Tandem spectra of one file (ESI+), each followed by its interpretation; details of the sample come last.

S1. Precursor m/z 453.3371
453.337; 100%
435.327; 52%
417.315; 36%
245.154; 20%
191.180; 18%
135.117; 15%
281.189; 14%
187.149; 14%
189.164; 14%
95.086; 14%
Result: Ion formula C30H45O3+; adduct and structure open. tR 333 s.
Peak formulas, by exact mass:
- 95.086 = C7H11+
- 135.117 = C10H15+
- 187.149 = C14H19+
- 189.164 = C14H21+
- 191.180 = C14H23+
- 245.154 = C16H21O2+
- 417.315 = C30H41O+ loss of 2 H2O
- 435.327 = C30H43O2+ loss of H2O
- 453.337 = C30H45O3+ (precursor)

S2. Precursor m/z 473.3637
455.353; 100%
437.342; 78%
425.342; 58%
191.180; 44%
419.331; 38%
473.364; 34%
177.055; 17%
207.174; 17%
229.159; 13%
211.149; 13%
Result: Ion formula C30H49O4+; adduct and structure open. tR 331 s.
Peak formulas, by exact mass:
- 177.055 = C10H9O3+
- 191.180 = C14H23+
- 211.149 = C16H19+
- 229.159 = C16H21O+
- 419.331 = C30H43O+ loss of 3 H2O
- 425.342 = C29H45O2+ loss of CH4O2
- 437.342 = C30H45O2+ loss of 2 H2O
- 455.353 = C30H47O3+ loss of H2O
- 473.364 = C30H49O4+ (precursor)

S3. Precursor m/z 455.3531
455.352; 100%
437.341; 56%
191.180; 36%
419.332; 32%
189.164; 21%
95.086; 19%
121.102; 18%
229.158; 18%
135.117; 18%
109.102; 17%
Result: Ion formula C30H47O3+; adduct and structure open. Possibly formed in the source. tR 329 s.
Peak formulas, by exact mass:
- 95.086 = C7H11+
- 109.102 = C8H13+
- 121.102 = C9H13+
- 135.117 = C10H15+
- 189.164 = C14H21+
- 191.180 = C14H23+
- 419.332 = C30H43O+ loss of 2 H2O
- 437.341 = C30H45O2+ loss of H2O
- 455.352 = C30H47O3+ (precursor)

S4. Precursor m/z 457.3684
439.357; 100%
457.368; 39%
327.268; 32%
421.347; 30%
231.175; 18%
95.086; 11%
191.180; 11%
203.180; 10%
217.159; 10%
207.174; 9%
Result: Ion formula C30H49O3+; adduct and structure open. tR 332 s.
Peak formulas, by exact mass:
- 95.086 = C7H11+
- 191.180 = C14H23+
- 203.180 = C15H23+
- 207.174 = C14H23O+
- 217.159 = C15H21O+
- 231.175 = C16H23O+
- 327.268 = C23H35O+ loss of C7H14O2
- 421.347 = C30H45O+ loss of 2 H2O
- 439.357 = C30H47O2+ loss of H2O
- 457.368 = C30H49O3+ (precursor)

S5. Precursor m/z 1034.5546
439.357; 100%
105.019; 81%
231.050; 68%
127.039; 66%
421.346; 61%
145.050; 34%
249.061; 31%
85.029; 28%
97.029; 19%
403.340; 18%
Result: Ion C50H84NO21+, likely [M+NH4]+ of C50H80O21; structure open. tR 333 s.
Peak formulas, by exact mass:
- 85.029 = C4H5O2+
- 97.029 = C5H5O2+
- 105.019 = C3H5O4+
- 127.039 = C6H7O3+
- 145.050 = C6H9O4+
- 231.050 = C9H11O7+
- 249.061 = C9H13O8+
- 421.346 = C30H45O+
- 439.357 = C30H47O2+

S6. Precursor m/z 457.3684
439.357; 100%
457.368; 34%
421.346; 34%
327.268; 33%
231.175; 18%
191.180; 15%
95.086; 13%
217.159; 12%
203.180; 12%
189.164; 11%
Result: Ion formula C30H49O3+; adduct and structure open. tR 324 s.
Peak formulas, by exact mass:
- 95.086 = C7H11+
- 189.164 = C14H21+
- 191.180 = C14H23+
- 203.180 = C15H23+
- 217.159 = C15H21O+
- 231.175 = C16H23O+
- 327.268 = C23H35O+ loss of C7H14O2
- 421.346 = C30H45O+ loss of 2 H2O
- 439.357 = C30H47O2+ loss of H2O
- 457.368 = C30H49O3+ (precursor)

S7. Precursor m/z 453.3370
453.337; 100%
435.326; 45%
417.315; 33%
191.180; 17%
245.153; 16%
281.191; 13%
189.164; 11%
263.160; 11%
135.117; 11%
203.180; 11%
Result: Ion formula C30H45O3+; adduct and structure open. tR 340 s.
Peak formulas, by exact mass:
- 135.117 = C10H15+
- 189.164 = C14H21+
- 191.180 = C14H23+
- 203.180 = C15H23+
- 245.153 = C16H21O2+
- 281.191 = C20H25O+ loss of C10H20O2
- 417.315 = C30H41O+ loss of 2 H2O
- 435.326 = C30H43O2+ loss of H2O
- 453.337 = C30H45O3+ (precursor)

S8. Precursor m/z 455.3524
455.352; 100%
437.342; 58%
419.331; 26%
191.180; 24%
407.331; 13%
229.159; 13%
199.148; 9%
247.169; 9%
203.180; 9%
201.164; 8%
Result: Ion formula C30H47O3+; adduct and structure open. tR 339 s.
Peak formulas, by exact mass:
- 191.180 = C14H23+
- 199.148 = C15H19+
- 201.164 = C15H21+
- 203.180 = C15H23+
- 229.159 = C16H21O+
- 247.169 = C16H23O2+
- 407.331 = C29H43O+ loss of CH4O2
- 419.331 = C30H43O+ loss of 2 H2O
- 437.342 = C30H45O2+ loss of H2O
- 455.352 = C30H47O3+ (precursor)

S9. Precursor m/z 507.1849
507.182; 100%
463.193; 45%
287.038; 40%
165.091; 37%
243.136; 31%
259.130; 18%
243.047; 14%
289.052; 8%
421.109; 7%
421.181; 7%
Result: Unassigned. tR 328 s.

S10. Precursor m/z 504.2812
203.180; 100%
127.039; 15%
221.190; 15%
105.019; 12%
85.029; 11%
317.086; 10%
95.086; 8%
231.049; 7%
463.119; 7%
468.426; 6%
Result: Ion C24H42NO10+, likely [M+NH4]+ of C24H38O10; structure open. Class: Prenol lipids. tR 335 s.
Peak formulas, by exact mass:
- 85.029 = C4H5O2+
- 95.086 = C7H11+
- 105.019 = C3H5O4+
- 127.039 = C6H7O3+
- 203.180 = C15H23+
- 221.190 = C15H25O+

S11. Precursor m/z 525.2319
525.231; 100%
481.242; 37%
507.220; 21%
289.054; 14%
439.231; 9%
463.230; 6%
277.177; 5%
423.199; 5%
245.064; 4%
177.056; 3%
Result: Ion C24H38NaO11+, likely [M+Na]+ of C24H38O11; structure open. tR 324 s.
Peak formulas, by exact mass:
- 177.056 = C10H9O3+
- 245.064 = C8H14NaO7+
- 277.177 = C15H26NaO3+
- 289.054 = C9H14NaO9+
- 423.199 = C20H32NaO8+ loss of C4H6O3
- 439.231 = C21H36NaO8+ loss of C3H2O3
- 463.230 = C23H36NaO8+ loss of CH2O3
- 481.242 = C23H38NaO9+ loss of CO2
- 507.220 = C24H36NaO10+ loss of H2O
- 525.231 = C24H38NaO11+ (precursor)

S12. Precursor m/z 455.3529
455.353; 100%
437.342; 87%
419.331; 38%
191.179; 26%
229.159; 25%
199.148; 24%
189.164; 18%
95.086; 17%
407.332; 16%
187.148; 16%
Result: Ion formula C30H47O3+; adduct and structure open. Class: Prenol lipids. tR 337 s.
Peak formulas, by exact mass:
- 95.086 = C7H11+
- 187.148 = C14H19+
- 189.164 = C14H21+
- 191.179 = C14H23+
- 199.148 = C15H19+
- 229.159 = C16H21O+
- 407.332 = C29H43O+ loss of CH4O2
- 419.331 = C30H43O+ loss of 2 H2O
- 437.342 = C30H45O2+ loss of H2O
- 455.353 = C30H47O3+ (precursor)

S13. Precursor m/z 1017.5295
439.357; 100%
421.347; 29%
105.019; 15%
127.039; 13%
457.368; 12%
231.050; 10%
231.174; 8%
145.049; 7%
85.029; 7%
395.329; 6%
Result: Ion formula C50H81O21+; adduct and structure open. tR 332 s.
Peak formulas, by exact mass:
- 85.029 = C4H5O2+
- 105.019 = C3H5O4+
- 127.039 = C6H7O3+
- 145.049 = C6H9O4+
- 231.050 = C9H11O7+
- 231.174 = C16H23O+
- 421.347 = C30H45O+
- 439.357 = C30H47O2+
- 457.368 = C30H49O3+

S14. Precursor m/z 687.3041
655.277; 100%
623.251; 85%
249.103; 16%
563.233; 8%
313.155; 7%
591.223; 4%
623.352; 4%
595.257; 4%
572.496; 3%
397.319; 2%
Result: No annotation. tR 333 s.

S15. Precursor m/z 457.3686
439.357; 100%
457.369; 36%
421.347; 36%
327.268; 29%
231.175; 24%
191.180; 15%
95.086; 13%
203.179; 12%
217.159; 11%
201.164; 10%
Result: Ion formula C30H49O3+; adduct and structure open. tR 330 s.
Peak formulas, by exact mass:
- 95.086 = C7H11+
- 191.180 = C14H23+
- 201.164 = C15H21+
- 203.179 = C15H23+
- 217.159 = C15H21O+
- 231.175 = C16H23O+
- 327.268 = C23H35O+ loss of C7H14O2
- 421.347 = C30H45O+ loss of 2 H2O
- 439.357 = C30H47O2+ loss of H2O
- 457.369 = C30H49O3+ (precursor)

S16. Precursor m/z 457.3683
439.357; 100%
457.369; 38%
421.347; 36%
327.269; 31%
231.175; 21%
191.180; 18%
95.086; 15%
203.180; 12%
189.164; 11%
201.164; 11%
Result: Ion formula C30H49O3+; adduct and structure open. tR 325 s.
Peak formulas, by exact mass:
- 95.086 = C7H11+
- 189.164 = C14H21+
- 191.180 = C14H23+
- 201.164 = C15H21+
- 203.180 = C15H23+
- 231.175 = C16H23O+
- 327.269 = C23H35O+ loss of C7H14O2
- 421.347 = C30H45O+ loss of 2 H2O
- 439.357 = C30H47O2+ loss of H2O
- 457.369 = C30H49O3+ (precursor)

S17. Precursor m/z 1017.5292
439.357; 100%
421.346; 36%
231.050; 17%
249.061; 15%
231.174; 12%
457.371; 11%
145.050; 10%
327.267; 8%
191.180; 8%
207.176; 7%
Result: Ion C50H81O21+, likely [M+H]+ of C50H80O21; structure open. tR 335 s.
Peak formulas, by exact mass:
- 145.050 = C6H9O4+
- 191.180 = C14H23+
- 207.176 = C14H23O+
- 231.050 = C9H11O7+
- 231.174 = C16H23O+
- 249.061 = C9H13O8+
- 421.346 = C30H45O+
- 439.357 = C30H47O2+
- 457.371 = C30H49O3+

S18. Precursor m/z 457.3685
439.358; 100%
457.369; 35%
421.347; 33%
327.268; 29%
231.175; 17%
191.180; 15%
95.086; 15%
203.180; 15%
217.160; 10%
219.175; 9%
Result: Ion formula C30H49O3+; adduct and structure open. tR 331 s.
Peak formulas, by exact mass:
- 95.086 = C7H11+
- 191.180 = C14H23+
- 203.180 = C15H23+
- 217.160 = C15H21O+
- 219.175 = C15H23O+
- 231.175 = C16H23O+
- 327.268 = C23H35O+ loss of C7H14O2
- 421.347 = C30H45O+ loss of 2 H2O
- 439.358 = C30H47O2+ loss of H2O
- 457.369 = C30H49O3+ (precursor)

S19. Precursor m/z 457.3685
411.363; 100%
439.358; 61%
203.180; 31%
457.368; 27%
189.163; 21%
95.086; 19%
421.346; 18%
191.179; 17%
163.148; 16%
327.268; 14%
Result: Ion C30H49O3+, likely [M+H]+ of C30H48O3; structure open. tR 326 s.
Peak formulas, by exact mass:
- 95.086 = C7H11+
- 163.148 = C12H19+
- 189.163 = C14H21+
- 191.179 = C14H23+
- 203.180 = C15H23+
- 411.363 = C29H47O+ loss of CH2O2
- 439.358 = C30H47O2+ loss of H2O
- 457.368 = C30H49O3+ (precursor)
Ranked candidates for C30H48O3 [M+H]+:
- 14% Ursolic acid, CC1CCC2(C(=O)O)CCC3(C)C(=CCC4C5(C)CCC(O)C(C)(C)C5CCC43C)C2C1C
- 11% CC(C)C1CCC2(C(=O)O)CCC3(C)C(CCC4C5(C)CCC(=O)C(C)(C)C5CCC43C)C12
- 8% Oleanolic acid, CC1(C)CCC2(C(=O)O)CCC3(C)C(=CCC4C5(C)CCC(O)C(C)(C)C5CCC43C)C2C1
- 4% Bacosine, C=C(C)C1CCC2(C)CCC3(C(=O)O)C(CCC4C5(C)CCC(O)C(C)(C)C5CCC43C)C12
- 4% 28-oxoallobetulin, CC1(C)CCC23CCC4(C)C(CCC5C6(C)CCC(O)C(C)(C)C6CCC54C)C2C1OC3=O
- 59% other

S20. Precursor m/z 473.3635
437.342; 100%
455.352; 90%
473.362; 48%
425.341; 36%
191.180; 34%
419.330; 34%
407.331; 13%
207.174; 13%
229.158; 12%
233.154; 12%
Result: Ion formula C30H49O4+; adduct and structure open. tR 337 s.
Peak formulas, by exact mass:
- 191.180 = C14H23+
- 229.158 = C16H21O+
- 233.154 = C15H21O2+
- 407.331 = C29H43O+ loss of CH6O3
- 425.341 = C29H45O2+ loss of CH4O2
- 437.342 = C30H45O2+ loss of 2 H2O
- 455.352 = C30H47O3+ loss of H2O
- 473.362 = C30H49O4+ (precursor)

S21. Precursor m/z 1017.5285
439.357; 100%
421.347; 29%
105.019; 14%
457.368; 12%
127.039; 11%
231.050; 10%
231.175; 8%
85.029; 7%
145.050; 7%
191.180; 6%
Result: Ion formula C50H81O21+; adduct and structure open. tR 338 s.
Peak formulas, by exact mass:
- 85.029 = C4H5O2+
- 105.019 = C3H5O4+
- 127.039 = C6H7O3+
- 145.050 = C6H9O4+
- 191.180 = C14H23+
- 231.050 = C9H11O7+
- 231.175 = C16H23O+
- 421.347 = C30H45O+
- 439.357 = C30H47O2+
- 457.368 = C30H49O3+

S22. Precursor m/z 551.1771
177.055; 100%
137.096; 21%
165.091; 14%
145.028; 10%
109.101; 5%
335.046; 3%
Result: Ion formula C26H31O13+; adduct and structure open. tR 336 s.
Peak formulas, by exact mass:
- 109.101 = C8H13+
- 137.096 = C9H13O+
- 145.028 = C9H5O2+
- 165.091 = C10H13O2+
- 177.055 = C10H9O3+

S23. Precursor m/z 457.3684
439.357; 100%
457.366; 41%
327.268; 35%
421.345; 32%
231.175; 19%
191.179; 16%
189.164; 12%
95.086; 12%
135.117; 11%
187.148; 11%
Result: Ion formula C30H49O3+; adduct and structure open. tR 334 s.
Peak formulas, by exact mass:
- 95.086 = C7H11+
- 135.117 = C10H15+
- 187.148 = C14H19+
- 189.164 = C14H21+
- 231.175 = C16H23O+
- 439.357 = C30H47O2+ loss of H2O
- 457.366 = C30H49O3+ (precursor)

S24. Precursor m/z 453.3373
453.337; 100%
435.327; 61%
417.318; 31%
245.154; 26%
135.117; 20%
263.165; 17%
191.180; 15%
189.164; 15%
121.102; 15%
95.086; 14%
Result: Ion formula C30H45O3+; adduct and structure open. tR 336 s.
Peak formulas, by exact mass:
- 95.086 = C7H11+
- 121.102 = C9H13+
- 135.117 = C10H15+
- 189.164 = C14H21+
- 191.180 = C14H23+
- 245.154 = C16H21O2+
- 263.165 = C16H23O3+ loss of C14H22
- 417.318 = C30H41O+ loss of 2 H2O
- 435.327 = C30H43O2+ loss of H2O
- 453.337 = C30H45O3+ (precursor)

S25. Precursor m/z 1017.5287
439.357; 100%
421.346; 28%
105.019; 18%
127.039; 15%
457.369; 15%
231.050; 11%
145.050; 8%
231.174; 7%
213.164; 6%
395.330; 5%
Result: Ion C50H81O21+, likely [M+H]+ of C50H80O21; structure open. tR 333 s.
Peak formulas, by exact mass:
- 105.019 = C3H5O4+
- 127.039 = C6H7O3+
- 145.050 = C6H9O4+
- 213.164 = C16H21+
- 231.050 = C9H11O7+
- 421.346 = C30H45O+
- 439.357 = C30H47O2+
- 457.369 = C30H49O3+

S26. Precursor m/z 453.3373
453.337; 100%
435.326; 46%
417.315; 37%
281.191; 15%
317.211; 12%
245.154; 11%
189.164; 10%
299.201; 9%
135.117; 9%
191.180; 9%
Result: Ion formula C30H45O3+; adduct and structure open. tR 332 s.
Peak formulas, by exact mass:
- 135.117 = C10H15+
- 189.164 = C14H21+
- 191.180 = C14H23+
- 245.154 = C16H21O2+
- 281.191 = C20H25O+ loss of C10H20O2
- 299.201 = C20H27O2+ loss of C10H18O
- 417.315 = C30H41O+ loss of 2 H2O
- 435.326 = C30H43O2+ loss of H2O
- 453.337 = C30H45O3+ (precursor)

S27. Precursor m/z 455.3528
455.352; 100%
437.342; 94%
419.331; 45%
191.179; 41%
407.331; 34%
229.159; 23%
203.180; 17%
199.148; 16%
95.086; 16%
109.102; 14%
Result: Ion formula C30H47O3+; adduct and structure open. tR 338 s.
Peak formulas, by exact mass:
- 95.086 = C7H11+
- 109.102 = C8H13+
- 191.179 = C14H23+
- 199.148 = C15H19+
- 203.180 = C15H23+
- 229.159 = C16H21O+
- 407.331 = C29H43O+ loss of CH4O2
- 419.331 = C30H43O+ loss of 2 H2O
- 437.342 = C30H45O2+ loss of H2O
- 455.352 = C30H47O3+ (precursor)

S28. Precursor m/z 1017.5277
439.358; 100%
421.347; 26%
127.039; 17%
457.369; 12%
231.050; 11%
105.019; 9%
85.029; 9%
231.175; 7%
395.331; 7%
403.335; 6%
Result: Ion C50H81O21+, likely [M+H]+ of C50H80O21; structure open. tR 339 s.
Peak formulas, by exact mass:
- 85.029 = C4H5O2+
- 105.019 = C3H5O4+
- 127.039 = C6H7O3+
- 231.050 = C9H11O7+
- 231.175 = C16H23O+
- 395.331 = C28H43O+
- 421.347 = C30H45O+
- 439.358 = C30H47O2+
- 457.369 = C30H49O3+

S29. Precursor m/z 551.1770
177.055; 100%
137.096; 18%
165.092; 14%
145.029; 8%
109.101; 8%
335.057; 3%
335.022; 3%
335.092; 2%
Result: Ion formula C26H31O13+; adduct and structure open. tR 335 s.
Peak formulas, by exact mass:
- 109.101 = C8H13+
- 137.096 = C9H13O+
- 145.029 = C9H5O2+
- 165.092 = C10H13O2+
- 177.055 = C10H9O3+

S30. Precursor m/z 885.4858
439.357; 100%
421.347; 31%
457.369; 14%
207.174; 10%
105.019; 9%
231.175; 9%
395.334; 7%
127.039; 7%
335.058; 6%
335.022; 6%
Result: Ion formula C45H73O17+; adduct and structure open. tR 333 s.
Peak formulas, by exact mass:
- 105.019 = C3H5O4+
- 127.039 = C6H7O3+
- 231.175 = C16H23O+
- 421.347 = C30H45O+
- 439.357 = C30H47O2+
- 457.369 = C30H49O3+

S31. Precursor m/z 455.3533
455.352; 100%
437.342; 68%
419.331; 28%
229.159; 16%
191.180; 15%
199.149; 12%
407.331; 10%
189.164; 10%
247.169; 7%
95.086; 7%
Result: Ion formula C30H47O3+; adduct and structure open. tR 331 s.
Peak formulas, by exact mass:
- 95.086 = C7H11+
- 189.164 = C14H21+
- 191.180 = C14H23+
- 199.149 = C15H19+
- 229.159 = C16H21O+
- 247.169 = C16H23O2+
- 407.331 = C29H43O+ loss of CH4O2
- 419.331 = C30H43O+ loss of 2 H2O
- 437.342 = C30H45O2+ loss of H2O
- 455.352 = C30H47O3+ (precursor)

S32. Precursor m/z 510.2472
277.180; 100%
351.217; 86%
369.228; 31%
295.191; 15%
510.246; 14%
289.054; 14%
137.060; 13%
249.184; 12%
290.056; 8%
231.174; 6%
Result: No annotation. tR 328 s.

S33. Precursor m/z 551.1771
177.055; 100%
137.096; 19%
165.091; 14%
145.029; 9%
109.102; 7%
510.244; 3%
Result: Ion formula C26H31O13+; adduct and structure open. tR 335 s.
Peak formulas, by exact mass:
- 109.102 = C8H13+
- 137.096 = C9H13O+
- 145.029 = C9H5O2+
- 165.091 = C10H13O2+
- 177.055 = C10H9O3+

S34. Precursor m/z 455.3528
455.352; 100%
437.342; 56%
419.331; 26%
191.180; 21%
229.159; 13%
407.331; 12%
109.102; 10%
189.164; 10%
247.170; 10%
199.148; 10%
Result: Ion formula C30H47O3+; adduct and structure open. tR 334 s.
Peak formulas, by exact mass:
- 109.102 = C8H13+
- 189.164 = C14H21+
- 191.180 = C14H23+
- 199.148 = C15H19+
- 229.159 = C16H21O+
- 247.170 = C16H23O2+
- 407.331 = C29H43O+ loss of CH4O2
- 419.331 = C30H43O+ loss of 2 H2O
- 437.342 = C30H45O2+ loss of H2O
- 455.352 = C30H47O3+ (precursor)

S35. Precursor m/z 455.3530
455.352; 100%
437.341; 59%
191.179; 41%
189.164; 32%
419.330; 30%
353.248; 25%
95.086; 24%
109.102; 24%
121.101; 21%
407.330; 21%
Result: Ion formula C30H47O3+; adduct and structure open. Class: Prenol lipids. Possibly formed in the source. tR 328 s.
Peak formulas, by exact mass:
- 95.086 = C7H11+
- 109.102 = C8H13+
- 121.101 = C9H13+
- 189.164 = C14H21+
- 191.179 = C14H23+
- 353.248 = C24H33O2+ loss of C6H14O
- 437.341 = C30H45O2+ loss of H2O
- 455.352 = C30H47O3+ (precursor)

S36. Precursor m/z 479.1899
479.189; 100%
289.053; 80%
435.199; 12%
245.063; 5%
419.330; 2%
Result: Ion C22H32NaO10+, likely [M+Na]+ of C22H32O10; structure open. tR 337 s.
Peak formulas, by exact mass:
- 289.053 = C9H14NaO9+ loss of C13H18O
- 435.199 = C21H32NaO8+ loss of CO2
- 479.189 = C22H32NaO10+ (precursor)
Ranked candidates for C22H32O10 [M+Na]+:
- 16% CC1=CC(=O)CC(C)(C)C1C=CC(C)OC1OC(COC(=O)CC(=O)O)C(O)C(O)C1O (in silico)
- 3% CC(=O)C=CC1C(C)=CC(OC2OC(COC(=O)CC(=O)O)C(O)C(O)C2O)CC1(C)C (in silico)
- 81% other

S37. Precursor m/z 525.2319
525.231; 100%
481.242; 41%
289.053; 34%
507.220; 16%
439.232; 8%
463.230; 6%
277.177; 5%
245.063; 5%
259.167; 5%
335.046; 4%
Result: Ion C24H38NaO11+, likely [M+Na]+ of C24H38O11; structure open. tR 323 s.
Peak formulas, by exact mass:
- 259.167 = C15H24NaO2+
- 289.053 = C9H14NaO9+
- 439.232 = C21H36NaO8+ loss of C3H2O3
- 463.230 = C23H36NaO8+ loss of CH2O3
- 481.242 = C23H38NaO9+ loss of CO2
- 507.220 = C24H36NaO10+ loss of H2O
- 525.231 = C24H38NaO11+ (precursor)

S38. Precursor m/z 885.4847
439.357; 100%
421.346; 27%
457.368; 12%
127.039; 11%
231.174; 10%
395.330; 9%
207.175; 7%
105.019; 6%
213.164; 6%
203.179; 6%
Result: Ion C45H73O17+, likely [M+H]+ of C45H72O17; structure open. tR 339 s.
Peak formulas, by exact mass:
- 105.019 = C3H5O4+
- 127.039 = C6H7O3+
- 203.179 = C15H23+
- 207.175 = C14H23O+
- 213.164 = C16H21+
- 421.346 = C30H45O+
- 439.357 = C30H47O2+
- 457.368 = C30H49O3+

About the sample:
Organism: Eryngium yuccifolium
Mass spectrometer: Orbitrap Fusion
Material: leaf
Setting: botanical garden, adult live plants
Title: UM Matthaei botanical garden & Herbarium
